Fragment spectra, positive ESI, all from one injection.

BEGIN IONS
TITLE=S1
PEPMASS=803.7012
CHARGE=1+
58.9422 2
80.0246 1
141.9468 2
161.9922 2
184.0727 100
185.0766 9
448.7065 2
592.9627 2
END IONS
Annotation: [M+H]+ of SM 41:0;O2, C46H95N2O6P (rule-based lipid annotation). Sum composition; the individual chains are not resolved.
Peak assignments: 184.0727: C5H15NO4P+

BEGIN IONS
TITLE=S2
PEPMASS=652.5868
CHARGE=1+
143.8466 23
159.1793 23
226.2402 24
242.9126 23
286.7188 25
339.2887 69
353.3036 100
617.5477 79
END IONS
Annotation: Lipid: DG 18:1_19:1 (C40H74O5, [M+NH4]+).
Peak assignments: 339.2887: C21H39O3+; 353.3036: C22H41O3+; 617.5477: C40H73O4+ (H2O + NH3 lost)

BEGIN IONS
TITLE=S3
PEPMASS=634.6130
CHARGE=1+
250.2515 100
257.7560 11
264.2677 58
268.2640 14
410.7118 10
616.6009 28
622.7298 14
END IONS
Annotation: Likely formula C41H79NO3 ([M+H]+, ion C41H80NO3+). Class: Sphingolipids. (p = 0.96).
Peak assignments: 250.2515: C17H32N+; 264.2677: C18H34N+; 616.6009: C41H78NO2+ (H2O lost)

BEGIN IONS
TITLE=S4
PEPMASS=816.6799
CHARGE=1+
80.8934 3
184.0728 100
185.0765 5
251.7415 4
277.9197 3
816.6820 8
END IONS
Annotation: Level 3: PC O-39:1 | C47H94NO7P | [M+H]+. Sum composition; the individual chains are not resolved.
Peak assignments: 184.0728: C5H15NO4P+; 816.6820: C47H95NO7P+ precursor

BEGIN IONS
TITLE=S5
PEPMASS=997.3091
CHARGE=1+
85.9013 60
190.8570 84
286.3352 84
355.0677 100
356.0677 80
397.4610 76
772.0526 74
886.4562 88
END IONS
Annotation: Unknown.

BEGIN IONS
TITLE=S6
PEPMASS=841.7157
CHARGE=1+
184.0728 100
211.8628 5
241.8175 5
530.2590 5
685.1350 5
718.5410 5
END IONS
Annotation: [M+H]+ of SM 44:2;O2, C49H97N2O6P (rule-based lipid annotation).
Peak assignments: 184.0728: C5H15NO4P+

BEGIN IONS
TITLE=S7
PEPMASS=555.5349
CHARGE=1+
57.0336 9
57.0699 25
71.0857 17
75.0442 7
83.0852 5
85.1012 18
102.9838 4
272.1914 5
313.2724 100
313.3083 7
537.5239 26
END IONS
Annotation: Composition C35H71O4+; not identified further. Class: Glycerolipids. (p = 1.00).
Peak assignments: 57.0336: C3H5O+; 57.0699: C4H9+; 71.0857: C5H11+; 75.0442: C3H7O2+; 83.0852: C6H11+; 85.1012: C6H13+; 313.2724: C19H37O3+; 313.3083: C20H41O2+; 537.5239: C35H69O3+ (H2O lost)

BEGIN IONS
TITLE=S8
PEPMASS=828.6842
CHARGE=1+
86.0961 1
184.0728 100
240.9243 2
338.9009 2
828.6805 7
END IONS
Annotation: Likely formula C48H94NO7P ([M+H]+, ion C48H95NO7P+). Class: Glycerophospholipids. (p = 1.00).
Peak assignments: 184.0728: C5H15NO4P+; 828.6805: C48H95NO7P+ precursor

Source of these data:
Organism or sample type: Homo sapiens
MS platform: Thermo Q Exactive Orbitrap
Extract: butanol-methanol 1:1
Genotype: THEM6 overexpression
Strain: CWR22res
Material: prostate cancer cells
Run details: chromatography: Reversed phase; Acquity CSH C18 (100 x 2.1mm, 1.7um); condition: CWR22res_T6_OE
Data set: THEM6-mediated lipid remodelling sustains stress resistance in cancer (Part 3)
